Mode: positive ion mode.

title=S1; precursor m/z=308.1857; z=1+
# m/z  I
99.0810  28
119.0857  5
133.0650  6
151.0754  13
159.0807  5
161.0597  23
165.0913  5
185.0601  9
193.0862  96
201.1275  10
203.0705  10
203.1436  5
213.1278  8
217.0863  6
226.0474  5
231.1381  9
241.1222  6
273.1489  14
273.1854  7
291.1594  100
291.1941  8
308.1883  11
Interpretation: C17H26NO4+; most likely C17H22O4 as [M+NH4]+. No structure assigned. (p = 0.99). Eluted at 8.9 min.
Peaks: m/z 99.0810 C6H11O+; m/z 119.0857 C9H11+; m/z 133.0650 C9H9O+; m/z 151.0754 C9H11O2+; m/z 159.0807 C11H11O+; m/z 161.0597 C10H9O2+; m/z 165.0913 C10H13O2+; m/z 193.0862 C11H13O3+; m/z 201.1275 C14H17O+; m/z 203.1436 C14H19O+; m/z 213.1278 C15H17O+ loss of C2H9NO3; m/z 231.1381 C15H19O2+ loss of C2H7NO2; m/z 241.1222 C16H17O2+ loss of CH9NO2; m/z 273.1489 C17H21O3+ loss of H2O + NH3; m/z 291.1594 C17H23O4+ loss of NH3; m/z 308.1883 precursor

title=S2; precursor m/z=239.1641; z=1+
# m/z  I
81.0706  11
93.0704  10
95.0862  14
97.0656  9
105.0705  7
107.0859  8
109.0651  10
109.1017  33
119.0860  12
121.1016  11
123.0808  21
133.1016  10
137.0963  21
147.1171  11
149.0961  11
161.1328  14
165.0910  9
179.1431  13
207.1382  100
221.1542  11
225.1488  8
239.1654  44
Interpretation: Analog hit: Methyl jasmonate | CCC=CCC1C(=O)CCC1CC(=O)OC | [M+H]+ | delta +14.0157 | +CH2. That gives C14H22O3 ([M+H]+). The formula is firmer than the structure. Eluted at 8.9 min.
Peaks: m/z 81.0706 C6H9+; m/z 93.0704 C7H9+; m/z 95.0862 C7H11+; m/z 97.0656 C6H9O+; m/z 105.0705 C8H9+; m/z 107.0859 C8H11+; m/z 109.0651 C7H9O+; m/z 109.1017 C8H13+; m/z 119.0860 C9H11+; m/z 121.1016 C9H13+; m/z 123.0808 C8H11O+; m/z 133.1016 C10H13+; m/z 137.0963 C9H13O+; m/z 147.1171 C11H15+ loss of C3H8O3; m/z 149.0961 C10H13O+ loss of C4H10O2; m/z 161.1328 C12H17+ loss of C2H6O3; m/z 165.0910 C10H13O2+ loss of C4H10O; m/z 179.1431 C12H19O+ loss of C2H4O2; m/z 207.1382 C13H19O2+ loss of CH4O; m/z 221.1542 C14H21O2+ loss of H2O; m/z 225.1488 C13H21O3+ loss of CH2; m/z 239.1654 precursor

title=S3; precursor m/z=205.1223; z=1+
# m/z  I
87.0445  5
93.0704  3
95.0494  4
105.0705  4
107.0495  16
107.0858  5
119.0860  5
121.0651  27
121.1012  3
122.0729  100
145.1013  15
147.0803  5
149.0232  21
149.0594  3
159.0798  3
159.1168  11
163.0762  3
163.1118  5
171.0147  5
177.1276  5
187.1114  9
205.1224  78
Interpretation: Ion formula C13H17O2+; adduct and structure open. (p = 1.00). Eluted at 9.0 min.
Peaks: m/z 87.0445 C4H7O2+; m/z 107.0495 C7H7O+ loss of C6H10O; m/z 107.0858 C8H11+ loss of C5H6O2; m/z 119.0860 C9H11+ loss of C4H6O2; m/z 121.0651 C8H9O+ loss of C5H8O; m/z 122.0729 C8H10O+•; m/z 145.1013 C11H13+ loss of C2H4O2; m/z 147.0803 C10H11O+ loss of C3H6O; m/z 159.1168 C12H15+ loss of CH2O2; m/z 163.1118 C11H15O+ loss of C2H2O; m/z 177.1276 C12H17O+ loss of CO; m/z 187.1114 C13H15O+ loss of H2O; m/z 205.1224 precursor

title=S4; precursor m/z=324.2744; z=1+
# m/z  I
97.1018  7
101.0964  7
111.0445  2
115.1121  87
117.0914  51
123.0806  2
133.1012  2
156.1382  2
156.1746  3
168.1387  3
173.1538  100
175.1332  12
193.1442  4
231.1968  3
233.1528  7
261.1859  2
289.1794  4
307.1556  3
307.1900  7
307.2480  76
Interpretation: C16H38NO5+; most likely C16H34O5 as [M+NH4]+. No structure assigned. (p = 0.99). Eluted at 9.0 min.
Peaks: m/z 97.1018 C7H13+; m/z 101.0964 C6H13O+; m/z 115.1121 C7H15O+; m/z 117.0914 C6H13O2+; m/z 173.1538 C10H21O2+; m/z 175.1332 C9H19O3+; m/z 193.1442 C9H21O4+; m/z 307.2480 C16H35O5+ loss of NH3
Ranked candidates for C16H34O5 [M+NH4]+: CCCCOCC(C)OCC(C)OCC(C)OCC(C)O (0.45); 3-[3-[3-(3-butoxypropoxy)propoxy]propoxy]propan-1-ol, CCCCOCCCOCCCOCCCOCCCO (0.16); 2-[2-[2-(2-butoxypropoxy)propoxy]propoxy]propan-1-ol, CCCCOC(C)COC(C)COC(C)COC(C)CO (0.04); not listed (0.35)

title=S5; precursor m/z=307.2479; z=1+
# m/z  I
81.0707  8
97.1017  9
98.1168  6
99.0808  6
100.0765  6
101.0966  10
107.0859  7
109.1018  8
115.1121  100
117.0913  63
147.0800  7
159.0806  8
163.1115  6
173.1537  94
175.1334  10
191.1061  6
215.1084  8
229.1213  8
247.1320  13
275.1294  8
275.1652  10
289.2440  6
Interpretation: C16H35O5+; most likely C16H34O5 as [M+H]+. No structure assigned. (p = 0.95). Eluted at 9.0 min.
Peaks: m/z 81.0707 C6H9+; m/z 97.1017 C7H13+; m/z 99.0808 C6H11O+; m/z 101.0966 C6H13O+; m/z 107.0859 C8H11+; m/z 109.1018 C8H13+; m/z 115.1121 C7H15O+; m/z 117.0913 C6H13O2+; m/z 163.1115 C11H15O+; m/z 173.1537 C10H21O2+; m/z 175.1334 C9H19O3+

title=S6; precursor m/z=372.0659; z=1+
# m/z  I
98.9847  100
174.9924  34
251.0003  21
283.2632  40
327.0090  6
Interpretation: No confident match or formula. Eluted at 9.3 min.

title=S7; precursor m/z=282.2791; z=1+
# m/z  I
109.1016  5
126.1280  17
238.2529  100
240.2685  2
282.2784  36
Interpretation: Ion formula C18H36NO+; adduct and structure open. (p = 1.00). Eluted at 9.3 min.
Peaks: m/z 109.1016 C8H13+; m/z 126.1280 C8H16N+; m/z 238.2529 C16H32N+ loss of C2H4O; m/z 282.2784 precursor

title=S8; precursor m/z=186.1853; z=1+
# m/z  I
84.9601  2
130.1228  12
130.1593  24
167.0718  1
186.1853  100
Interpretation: C11H24NO+; most likely C11H23NO as [M+H]+. No structure assigned. (p = 0.99). Eluted at 9.4 min.
Peaks: m/z 130.1228 C7H16NO+ loss of C4H8; m/z 130.1593 C8H20N+ loss of C3H4O; m/z 186.1853 precursor
Ranked candidates for C11H23NO [M+H]+: N,N-dibutylpropanamide, CCCCN(CCCC)C(=O)CC (0.31); not listed (0.69)

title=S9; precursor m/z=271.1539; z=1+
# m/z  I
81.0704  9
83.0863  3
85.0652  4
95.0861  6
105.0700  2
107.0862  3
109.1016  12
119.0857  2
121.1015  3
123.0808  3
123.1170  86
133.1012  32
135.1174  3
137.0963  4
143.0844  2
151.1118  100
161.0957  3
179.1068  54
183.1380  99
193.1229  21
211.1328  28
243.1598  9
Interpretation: Ion formula C14H23O5+; adduct and structure open. (p = 1.00). Eluted at 9.4 min.
Peaks: m/z 81.0704 C6H9+; m/z 95.0861 C7H11+; m/z 109.1016 C8H13+; m/z 123.1170 C9H15+; m/z 133.1012 C10H13+; m/z 137.0963 C9H13O+; m/z 151.1118 C10H15O+; m/z 179.1068 C11H15O2+ loss of C3H8O3; m/z 183.1380 C11H19O2+ loss of C3H4O3; m/z 193.1229 C12H17O2+ loss of C2H6O3; m/z 211.1328 C12H19O3+ loss of C2H4O2; m/z 243.1598 C13H23O4+ loss of CO

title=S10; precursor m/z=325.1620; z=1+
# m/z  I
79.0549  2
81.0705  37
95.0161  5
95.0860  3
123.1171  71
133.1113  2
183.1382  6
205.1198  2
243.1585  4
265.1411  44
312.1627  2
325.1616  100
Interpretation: C15H26NaO6+; most likely C15H26O6 as [M+Na]+. No structure assigned. (p = 0.97). Eluted at 9.5 min.
Peaks: m/z 81.0705 C6H9+; m/z 95.0860 C7H11+; m/z 123.1171 C9H15+; m/z 183.1382 C11H19O2+; m/z 265.1411 C13H22NaO4+ loss of C2H4O2; m/z 325.1616 precursor
Ranked candidates for C15H26O6 [M+Na]+: (3,6-diacetyloxy-2,4-dimethylheptyl) acetate, CC(=O)OCC(C)C(OC(C)=O)C(C)CC(C)OC(C)=O (0.05); [(3R,4S,6R)-4,6-diacetyloxy-7-methyloctan-3-yl] acetate, CCC(OC(C)=O)C(CC(OC(C)=O)C(C)C)OC(C)=O (0.04); CCCCCC(OC(C)=O)C(CCOC(C)=O)OC(C)=O (in silico) (0.03); not listed (0.88)

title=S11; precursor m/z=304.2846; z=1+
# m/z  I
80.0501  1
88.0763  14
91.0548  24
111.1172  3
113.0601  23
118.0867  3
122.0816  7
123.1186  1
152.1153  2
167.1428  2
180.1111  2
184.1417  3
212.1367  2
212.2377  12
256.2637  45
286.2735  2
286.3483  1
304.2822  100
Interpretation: No annotation. Eluted at 9.5 min.

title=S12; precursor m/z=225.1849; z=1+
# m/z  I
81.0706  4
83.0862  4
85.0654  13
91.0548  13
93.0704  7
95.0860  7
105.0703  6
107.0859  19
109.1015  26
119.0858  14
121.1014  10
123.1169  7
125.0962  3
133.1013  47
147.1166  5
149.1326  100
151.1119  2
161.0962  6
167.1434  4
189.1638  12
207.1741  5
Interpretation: C14H25O2+; most likely C14H24O2 as [M+H]+. No structure assigned. (p = 0.73). Eluted at 9.5 min.
Peaks: m/z 81.0706 C6H9+; m/z 83.0862 C6H11+; m/z 85.0654 C5H9O+; m/z 91.0548 C7H7+; m/z 93.0704 C7H9+; m/z 95.0860 C7H11+; m/z 105.0703 C8H9+; m/z 107.0859 C8H11+; m/z 109.1015 C8H13+; m/z 119.0858 C9H11+; m/z 121.1014 C9H13+; m/z 123.1169 C9H15+; m/z 147.1166 C11H15+ loss of C3H10O2; m/z 149.1326 C11H17+ loss of C3H8O2; m/z 167.1434 C11H19O+ loss of C3H6O; m/z 189.1638 C14H21+ loss of 2 H2O; m/z 207.1741 C14H23O+ loss of H2O

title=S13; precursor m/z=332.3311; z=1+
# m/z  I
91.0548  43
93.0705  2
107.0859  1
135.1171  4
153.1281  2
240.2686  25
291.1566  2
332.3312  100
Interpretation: Ion formula C23H42N+; adduct and structure open. (p = 1.00). Eluted at 9.7 min.
Peaks: m/z 91.0548 C7H7+; m/z 93.0705 C7H9+; m/z 135.1171 C10H15+; m/z 240.2686 C16H34N+ loss of C7H8; m/z 332.3312 precursor

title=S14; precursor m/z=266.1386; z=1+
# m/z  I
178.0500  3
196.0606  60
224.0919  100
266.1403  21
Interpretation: Ion formula C14H20NO4+; adduct and structure open. (p = 0.99). Eluted at 9.7 min.
Peaks: m/z 196.0606 C9H10NO4+ loss of C5H10; m/z 224.0919 C11H14NO4+ loss of C3H6; m/z 266.1403 precursor

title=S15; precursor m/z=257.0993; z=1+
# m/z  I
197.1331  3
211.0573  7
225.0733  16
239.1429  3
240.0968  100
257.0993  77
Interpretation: C16H17OS+; most likely C16H16OS as [M+H]+. No structure assigned. (p = 0.90). Eluted at 9.7 min.
Peaks: m/z 211.0573 C14H11S+ loss of C2H6O; m/z 225.0733 C15H13S+ loss of CH4O; m/z 240.0968 C16H16S+•; m/z 257.0993 precursor
Ranked candidates for C16H16OS [M+H]+: 3-ethyl-8-methyl-6H-benzo[c]thiochromene 5-oxide, CCc1ccc2c(c1)S(=O)Cc1cc(C)ccc1-2 (0.04); 2,9,9-trimethylthioxanthene 10-oxide, Cc1ccc2c(c1)C(C)(C)c1ccccc1S2=O (0.03); CCc1ccc2c(c1)S(=O)c1cc(CC)ccc1-2 (in silico) (0.03); not listed (0.90)

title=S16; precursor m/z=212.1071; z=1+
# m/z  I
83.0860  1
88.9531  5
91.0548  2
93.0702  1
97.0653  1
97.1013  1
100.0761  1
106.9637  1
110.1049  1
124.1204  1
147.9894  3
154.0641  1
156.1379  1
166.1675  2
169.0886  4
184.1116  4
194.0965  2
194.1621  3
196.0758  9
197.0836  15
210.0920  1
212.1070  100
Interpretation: Ion formula C14H14NO+; adduct and structure open. (p = 1.00). Eluted at 9.9 min.
Peaks: m/z 91.0548 C7H7+; m/z 93.0702 C7H9+; m/z 97.0653 C6H9O+; m/z 169.0886 C12H11N+•; m/z 184.1116 C13H14N+ loss of CO; m/z 194.0965 C14H12N+ loss of H2O; m/z 196.0758 C13H10NO+ loss of CH4; m/z 197.0836 C13H11NO+•; m/z 212.1070 precursor

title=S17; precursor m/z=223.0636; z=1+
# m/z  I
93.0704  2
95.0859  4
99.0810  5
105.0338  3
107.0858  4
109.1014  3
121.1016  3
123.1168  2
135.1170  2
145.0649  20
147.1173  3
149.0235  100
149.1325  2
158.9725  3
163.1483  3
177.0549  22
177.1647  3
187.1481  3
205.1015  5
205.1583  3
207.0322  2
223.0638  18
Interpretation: No confident match or formula. Eluted at 9.9 min.

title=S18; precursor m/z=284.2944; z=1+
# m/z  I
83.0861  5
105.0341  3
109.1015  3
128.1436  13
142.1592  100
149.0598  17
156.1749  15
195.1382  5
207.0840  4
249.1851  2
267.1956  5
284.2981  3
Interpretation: Ion formula C18H38NO+; adduct and structure open. (p = 0.99). Eluted at 10.0 min.
Peaks: m/z 83.0861 C6H11+; m/z 128.1436 C8H18N+; m/z 142.1592 C9H20N+; m/z 156.1749 C10H22N+; m/z 284.2981 precursor

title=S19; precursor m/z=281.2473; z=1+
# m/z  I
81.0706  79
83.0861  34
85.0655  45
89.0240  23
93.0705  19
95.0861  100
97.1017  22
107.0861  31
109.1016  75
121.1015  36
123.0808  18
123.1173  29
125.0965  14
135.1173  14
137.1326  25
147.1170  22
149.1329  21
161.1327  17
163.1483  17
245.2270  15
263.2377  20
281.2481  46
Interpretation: Ion formula C18H33O2+; adduct and structure open. (p = 1.00). Eluted at 10.0 min.
Peaks: m/z 81.0706 C6H9+; m/z 83.0861 C6H11+; m/z 85.0655 C5H9O+; m/z 93.0705 C7H9+; m/z 95.0861 C7H11+; m/z 97.1017 C7H13+; m/z 107.0861 C8H11+; m/z 109.1016 C8H13+; m/z 121.1015 C9H13+; m/z 123.0808 C8H11O+; m/z 123.1173 C9H15+; m/z 125.0965 C8H13O+; m/z 135.1173 C10H15+; m/z 137.1326 C10H17+; m/z 147.1170 C11H15+; m/z 149.1329 C11H17+; m/z 163.1483 C12H19+; m/z 245.2270 C18H29+ loss of 2 H2O; m/z 263.2377 C18H31O+ loss of H2O; m/z 281.2481 precursor

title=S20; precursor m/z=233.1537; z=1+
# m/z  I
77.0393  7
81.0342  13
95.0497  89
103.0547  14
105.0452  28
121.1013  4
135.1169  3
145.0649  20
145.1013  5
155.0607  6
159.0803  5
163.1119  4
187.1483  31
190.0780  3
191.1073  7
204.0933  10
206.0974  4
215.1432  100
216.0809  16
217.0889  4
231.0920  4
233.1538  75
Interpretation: Ion formula C15H21O2+; adduct and structure open. (p = 1.00). Eluted at 10.0 min.
Peaks: m/z 77.0393 C6H5+; m/z 81.0342 C5H5O+; m/z 95.0497 C6H7O+; m/z 103.0547 C8H7+; m/z 145.0649 C10H9O+ loss of C5H12O; m/z 145.1013 C11H13+ loss of C4H8O2; m/z 159.0803 C11H11O+ loss of C4H10O; m/z 187.1483 C14H19+ loss of CH2O2; m/z 191.1073 C12H15O2+ loss of C3H6; m/z 215.1432 C15H19O+ loss of H2O; m/z 233.1538 precursor

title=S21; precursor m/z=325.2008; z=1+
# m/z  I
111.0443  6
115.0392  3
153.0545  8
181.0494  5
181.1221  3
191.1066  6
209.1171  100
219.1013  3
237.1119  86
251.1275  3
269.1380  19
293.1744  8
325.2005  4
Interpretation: Ion formula probably C18H29O5+. (p = 0.84). Eluted at 10.1 min.
Peaks: m/z 111.0443 C6H7O2+; m/z 153.0545 C8H9O3+; m/z 181.0494 C9H9O4+; m/z 191.1066 C12H15O2+; m/z 209.1171 C12H17O3+; m/z 237.1119 C13H17O4+ loss of C5H12O; m/z 269.1380 C14H21O5+ loss of C4H8; m/z 293.1744 C17H25O4+ loss of CH4O; m/z 325.2005 precursor

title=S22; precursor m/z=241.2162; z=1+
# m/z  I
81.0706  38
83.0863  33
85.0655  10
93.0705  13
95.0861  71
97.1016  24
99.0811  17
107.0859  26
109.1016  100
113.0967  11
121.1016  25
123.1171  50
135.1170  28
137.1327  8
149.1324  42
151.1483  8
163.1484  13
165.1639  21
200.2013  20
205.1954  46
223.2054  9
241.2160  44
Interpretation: C15H29O2+; most likely C15H28O2 as [M+H]+. No structure assigned. (p = 0.88). Eluted at 10.2 min.
Peaks: m/z 81.0706 C6H9+; m/z 83.0863 C6H11+; m/z 85.0655 C5H9O+; m/z 93.0705 C7H9+; m/z 95.0861 C7H11+; m/z 97.1016 C7H13+; m/z 99.0811 C6H11O+; m/z 107.0859 C8H11+; m/z 109.1016 C8H13+; m/z 113.0967 C7H13O+; m/z 121.1016 C9H13+; m/z 123.1171 C9H15+; m/z 137.1327 C10H17+; m/z 151.1483 C11H19+ loss of C4H10O2; m/z 163.1484 C12H19+ loss of C3H10O2; m/z 165.1639 C12H21+ loss of C3H8O2; m/z 205.1954 C15H25+ loss of 2 H2O; m/z 223.2054 C15H27O+ loss of H2O; m/z 241.2160 precursor

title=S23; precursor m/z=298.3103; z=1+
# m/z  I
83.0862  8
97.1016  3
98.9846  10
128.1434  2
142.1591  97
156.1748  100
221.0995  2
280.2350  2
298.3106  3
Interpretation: Ion formula C19H40NO+; adduct and structure open. (p = 1.00). Eluted at 10.2 min.
Peaks: m/z 83.0862 C6H11+; m/z 142.1591 C9H20N+; m/z 156.1748 C10H22N+; m/z 298.3106 precursor

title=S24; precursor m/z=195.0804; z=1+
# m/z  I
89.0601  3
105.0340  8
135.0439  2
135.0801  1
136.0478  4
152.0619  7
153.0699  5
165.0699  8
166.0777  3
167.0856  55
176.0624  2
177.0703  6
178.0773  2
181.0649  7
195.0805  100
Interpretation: Ion formula C14H11O+; adduct and structure open. (p = 1.00). Eluted at 10.2 min.
Peaks: m/z 105.0340 C7H5O+ loss of C7H6; m/z 152.0619 C12H8+•; m/z 153.0699 C12H9+ loss of C2H2O; m/z 165.0699 C13H9+ loss of CH2O; m/z 167.0856 C13H11+ loss of CO; m/z 177.0703 C14H9+ loss of H2O; m/z 181.0649 C13H9O+ loss of CH2; m/z 195.0805 precursor

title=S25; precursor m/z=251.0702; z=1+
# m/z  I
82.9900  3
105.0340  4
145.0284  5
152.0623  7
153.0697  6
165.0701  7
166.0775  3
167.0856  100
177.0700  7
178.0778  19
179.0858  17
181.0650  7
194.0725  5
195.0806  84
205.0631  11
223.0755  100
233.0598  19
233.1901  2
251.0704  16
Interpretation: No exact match. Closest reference: 2',5'-dihydroxychalcone, O=C(C=Cc1ccccc1)c1cc(O)ccc1O ([M+H-H2O]+ 223.0754), shifted by +27.9949 (+CO). That gives C16H11O3+. The formula is firmer than the structure. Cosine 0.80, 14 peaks. Eluted at 10.2 min.
Peaks: m/z 105.0340 C7H5O+; m/z 145.0284 C9H5O2+; m/z 153.0697 C12H9+ loss of C4H2O3; m/z 165.0701 C13H9+ loss of C3H2O3; m/z 167.0856 C13H11+ loss of C3O3; m/z 177.0700 C14H9+ loss of C2H2O3; m/z 178.0778 C14H10+•; m/z 179.0858 C14H11+ loss of C2O3; m/z 181.0650 C13H9O+ loss of C3H2O2; m/z 195.0806 C14H11O+ loss of C2O2; m/z 223.0755 C15H11O2+ loss of CO; m/z 251.0704 precursor

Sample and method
Source given for the study: environmental samples
Instrument: Q Exactive
Material: seawater dissolved organic matter
Method: acidic mobile phase
Setting: surface seawater, pier
Study: 2D-DOM I
